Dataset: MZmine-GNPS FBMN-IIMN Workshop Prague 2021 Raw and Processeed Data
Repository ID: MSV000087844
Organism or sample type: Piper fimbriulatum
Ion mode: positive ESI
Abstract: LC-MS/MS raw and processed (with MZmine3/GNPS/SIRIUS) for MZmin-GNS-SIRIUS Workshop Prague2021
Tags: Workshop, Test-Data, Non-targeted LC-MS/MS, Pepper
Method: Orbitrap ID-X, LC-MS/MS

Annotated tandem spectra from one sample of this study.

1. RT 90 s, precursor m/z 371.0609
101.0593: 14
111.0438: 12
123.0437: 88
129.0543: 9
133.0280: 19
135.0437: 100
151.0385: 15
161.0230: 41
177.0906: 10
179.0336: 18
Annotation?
The ion is C15H15O11+. Estimated probability 0.99.
Annotated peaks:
- 179.0336 = C9H7O4+
- 177.0906 = C11H13O2+
- 161.0230 = C9H5O3+
- 151.0385 = C8H7O3+
- 135.0437 = C8H7O2+
- 133.0280 = C8H5O2+
- 129.0543 = C6H9O3+
- 123.0437 = C7H7O2+
- 111.0438 = C6H7O2+
- 101.0593 = C5H9O2+

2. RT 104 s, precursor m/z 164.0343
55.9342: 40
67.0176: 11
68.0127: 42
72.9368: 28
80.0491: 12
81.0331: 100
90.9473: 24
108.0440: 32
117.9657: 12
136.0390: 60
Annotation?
The ion is C8H6NO3+. Estimated probability 0.92.
Annotated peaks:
- 136.0390 = C7H6NO2+
- 108.0440 = C6H6NO+
- 81.0331 = C5H5O+
- 80.0491 = C5H6N+
- 68.0127 = C3H2NO+
- 67.0176 = C4H3O+

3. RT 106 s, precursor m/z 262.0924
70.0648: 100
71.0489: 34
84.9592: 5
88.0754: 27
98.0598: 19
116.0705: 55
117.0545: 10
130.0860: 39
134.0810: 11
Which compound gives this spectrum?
The ion is C10H16NO7+. Class: Carboxylic acids and derivatives. Estimated probability 0.99.
Annotated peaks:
- 134.0810 = C5H12NO3+
- 130.0860 = C6H12NO2+
- 117.0545 = C5H9O3+
- 116.0705 = C5H10NO2+
- 98.0598 = C5H8NO+
- 88.0754 = C4H10NO+
- 71.0489 = C4H7O+
- 70.0648 = C4H8N+

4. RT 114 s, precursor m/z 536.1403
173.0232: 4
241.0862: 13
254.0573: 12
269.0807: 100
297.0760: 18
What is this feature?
Ion formula probably C24H26NO13+. Estimated probability 0.73.
Annotated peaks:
- 297.0760 = C17H13O5+
- 269.0807 = C16H13O4+
- 254.0573 = C15H10O4+•
- 241.0862 = C15H13O3+

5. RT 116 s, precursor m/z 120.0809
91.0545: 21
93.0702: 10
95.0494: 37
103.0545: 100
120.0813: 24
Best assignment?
The ion is C8H10N+. Estimated probability 1.00.
Annotated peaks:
- 120.0813 = C8H10N+ precursor
- 103.0545 = C8H7+
- 93.0702 = C7H9+
- 91.0545 = C7H7+

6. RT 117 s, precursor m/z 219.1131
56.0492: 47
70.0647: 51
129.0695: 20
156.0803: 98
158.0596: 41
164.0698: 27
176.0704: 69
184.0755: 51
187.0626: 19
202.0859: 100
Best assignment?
Formula only (level 4): C12H14N2O2, [M+H]+.
Annotated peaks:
- 202.0859 = C12H12NO2+
- 187.0626 = C11H9NO2+•
- 184.0755 = C12H10NO+
- 176.0704 = C10H10NO2+
- 164.0698 = C9H10NO2+
- 158.0596 = C10H8NO+
- 156.0803 = C11H10N+
- 129.0695 = C10H9+
- 70.0647 = C4H8N+
- 56.0492 = C3H6N+

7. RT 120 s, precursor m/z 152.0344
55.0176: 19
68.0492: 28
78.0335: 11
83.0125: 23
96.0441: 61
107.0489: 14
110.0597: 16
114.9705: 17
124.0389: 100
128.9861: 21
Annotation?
The ion is C7H6NO3+. Estimated probability 0.99.
Annotated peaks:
- 124.0389 = C6H6NO2+
- 96.0441 = C5H6NO+
- 83.0125 = C4H3O2+
- 78.0335 = C5H4N+
- 68.0492 = C4H6N+
- 55.0176 = C3H3O+

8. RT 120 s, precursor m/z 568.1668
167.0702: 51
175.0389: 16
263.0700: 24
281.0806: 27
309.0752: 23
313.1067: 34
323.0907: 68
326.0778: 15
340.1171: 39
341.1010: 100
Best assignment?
Level 4: C25H30NO14+.
Annotated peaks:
- 341.1010 = C19H17O6+
- 340.1171 = C19H18NO5+
- 326.0778 = C18H14O6+•
- 323.0907 = C19H15O5+
- 313.1067 = C18H17O5+
- 309.0752 = C18H13O5+
- 281.0806 = C17H13O4+
- 263.0700 = C17H11O3+
- 175.0389 = C10H7O3+
- 167.0702 = C9H11O3+

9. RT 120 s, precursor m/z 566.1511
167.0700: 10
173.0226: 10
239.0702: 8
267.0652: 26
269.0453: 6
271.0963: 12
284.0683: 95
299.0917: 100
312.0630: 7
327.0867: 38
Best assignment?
Formula only (level 4): ion C25H28NO14+; adduct uncertain.
Annotated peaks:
- 327.0867 = C18H15O6+
- 299.0917 = C17H15O5+
- 284.0683 = C16H12O5+•
- 271.0963 = C16H15O4+
- 267.0652 = C16H11O4+
- 239.0702 = C15H11O3+
- 167.0700 = C9H11O3+

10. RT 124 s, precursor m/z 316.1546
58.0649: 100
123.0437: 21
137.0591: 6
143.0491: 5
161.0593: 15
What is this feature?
Ion C18H22NO4+, likely [M]+ of C18H22NO4; structure open. Estimated probability 0.97.
Possible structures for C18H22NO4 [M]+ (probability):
- C[N+]1(C)CCc2cc(O)c(O)cc2C1Cc1ccc(O)c(O)c1 (0.48)
- not listed (0.52)
Annotated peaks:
- 161.0593 = C10H9O2+
- 143.0491 = C10H7O+
- 137.0591 = C8H9O2+
- 123.0437 = C7H7O2+
- 58.0649 = C3H8N+

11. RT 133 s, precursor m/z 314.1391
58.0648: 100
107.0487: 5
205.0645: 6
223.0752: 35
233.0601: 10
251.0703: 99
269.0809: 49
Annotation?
Ion C18H20NO4+, likely [M]+ of C18H20NO4; structure open. Estimated probability 0.78.
Possible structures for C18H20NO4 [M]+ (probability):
- C[N+]1(C)CCc2cc(O)c(O)c3c2C1Cc1ccc(O)c(O)c1-3 (in silico) (0.17)
- not listed (0.83)
Annotated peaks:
- 269.0809 = C16H13O4+
- 251.0703 = C16H11O3+
- 223.0752 = C15H11O2+
- 205.0645 = C15H9O+
- 107.0487 = C7H7O+
- 58.0648 = C3H8N+

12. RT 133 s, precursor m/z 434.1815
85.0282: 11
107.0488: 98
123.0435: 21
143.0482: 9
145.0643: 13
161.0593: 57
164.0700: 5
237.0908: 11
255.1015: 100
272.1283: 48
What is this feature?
The ion is C22H28NO8+. Class: Isoquinolines and derivatives. Estimated probability 1.00.
Annotated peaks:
- 272.1283 = C16H18NO3+
- 255.1015 = C16H15O3+
- 237.0908 = C16H13O2+
- 164.0700 = C9H10NO2+
- 161.0593 = C10H9O2+
- 145.0643 = C10H9O+
- 143.0482 = C10H7O+
- 123.0435 = C7H7O2+
- 107.0488 = C7H7O+
- 85.0282 = C4H5O2+

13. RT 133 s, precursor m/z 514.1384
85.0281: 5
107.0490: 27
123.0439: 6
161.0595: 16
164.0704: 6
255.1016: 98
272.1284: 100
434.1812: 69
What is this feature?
Ion C22H28NO11S+, likely [M+H]+ of C22H27NO11S; structure open. Estimated probability 0.99.
Annotated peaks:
- 434.1812 = C22H28NO8+
- 272.1284 = C16H18NO3+
- 255.1016 = C16H15O3+
- 164.0704 = C9H10NO2+
- 161.0595 = C10H9O2+
- 123.0439 = C7H7O2+
- 107.0490 = C7H7O+
- 85.0281 = C4H5O2+

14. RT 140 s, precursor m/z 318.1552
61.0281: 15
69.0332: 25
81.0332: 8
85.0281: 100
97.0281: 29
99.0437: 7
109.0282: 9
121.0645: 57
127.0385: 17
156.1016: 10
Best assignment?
The ion is C14H24NO7+. Class: Organooxygen compounds. Estimated probability 1.00.
Annotated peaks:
- 156.1016 = C8H14NO2+
- 127.0385 = C6H7O3+
- 121.0645 = C8H9O+
- 109.0282 = C6H5O2+
- 99.0437 = C5H7O2+
- 97.0281 = C5H5O2+
- 85.0281 = C4H5O2+
- 81.0332 = C5H5O+
- 69.0332 = C4H5O+
- 61.0281 = C2H5O2+

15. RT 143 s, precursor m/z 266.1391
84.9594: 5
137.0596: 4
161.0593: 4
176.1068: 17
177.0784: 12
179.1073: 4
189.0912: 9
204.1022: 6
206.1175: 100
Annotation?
The ion is C14H20NO4+. Estimated probability 0.99.
Annotated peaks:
- 206.1175 = C12H16NO2+
- 204.1022 = C12H14NO2+
- 189.0912 = C12H13O2+
- 177.0784 = C10H11NO2+•
- 176.1068 = C11H14NO+
- 161.0593 = C10H9O2+
- 137.0596 = C8H9O2+

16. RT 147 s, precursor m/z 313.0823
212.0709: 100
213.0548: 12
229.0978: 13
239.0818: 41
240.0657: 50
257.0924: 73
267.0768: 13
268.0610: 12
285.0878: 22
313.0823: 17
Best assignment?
Ion C16H13N2O5+, likely [M+H]+ of C16H12N2O5; structure open. Estimated probability 0.95.
Annotated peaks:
- 313.0823 = C16H13N2O5+ precursor
- 267.0768 = C15H11N2O3+
- 257.0924 = C14H13N2O3+
- 240.0657 = C14H10NO3+
- 239.0818 = C14H11N2O2+
- 213.0548 = C13H9O3+
- 212.0709 = C13H10NO2+

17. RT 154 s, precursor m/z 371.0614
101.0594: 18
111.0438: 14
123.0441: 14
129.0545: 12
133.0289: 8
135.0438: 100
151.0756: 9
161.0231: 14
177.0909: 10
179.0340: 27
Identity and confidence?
The ion is C15H15O11+. Estimated probability 0.99.
Annotated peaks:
- 179.0340 = C9H7O4+
- 177.0909 = C11H13O2+
- 161.0231 = C9H5O3+
- 151.0756 = C9H11O2+
- 135.0438 = C8H7O2+
- 133.0289 = C8H5O2+
- 129.0545 = C6H9O3+
- 123.0441 = C7H7O2+
- 111.0438 = C6H7O2+
- 101.0594 = C5H9O2+

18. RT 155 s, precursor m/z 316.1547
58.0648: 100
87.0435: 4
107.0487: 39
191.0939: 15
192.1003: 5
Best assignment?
The ion is C18H22NO4+. Estimated probability 1.00.
Annotated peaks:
- 191.0939 = C11H13NO2+•
- 107.0487 = C7H7O+
- 87.0435 = C4H7O2+
- 58.0648 = C3H8N+

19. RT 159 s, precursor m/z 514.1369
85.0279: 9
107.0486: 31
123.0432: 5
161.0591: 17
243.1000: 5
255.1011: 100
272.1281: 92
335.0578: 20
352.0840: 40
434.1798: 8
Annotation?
Ion C22H28NO11S+, likely [M+H]+ of C22H27NO11S; structure open. Estimated probability 0.94.
Annotated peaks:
- 434.1798 = C22H28NO8+
- 352.0840 = C16H18NO6S+
- 335.0578 = C16H15O6S+
- 272.1281 = C16H18NO3+
- 255.1011 = C16H15O3+
- 243.1000 = C15H15O3+
- 161.0591 = C10H9O2+
- 123.0432 = C7H7O2+
- 107.0486 = C7H7O+
- 85.0279 = C4H5O2+

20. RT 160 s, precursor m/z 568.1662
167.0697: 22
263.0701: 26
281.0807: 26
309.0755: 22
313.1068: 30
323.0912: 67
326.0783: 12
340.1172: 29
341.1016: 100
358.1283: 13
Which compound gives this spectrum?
Level 4: C25H30NO14+.
Annotated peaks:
- 358.1283 = C19H20NO6+
- 341.1016 = C19H17O6+
- 340.1172 = C19H18NO5+
- 326.0783 = C18H14O6+•
- 323.0912 = C19H15O5+
- 313.1068 = C18H17O5+
- 309.0755 = C18H13O5+
- 281.0807 = C17H13O4+
- 263.0701 = C17H11O3+
- 167.0697 = C9H11O3+
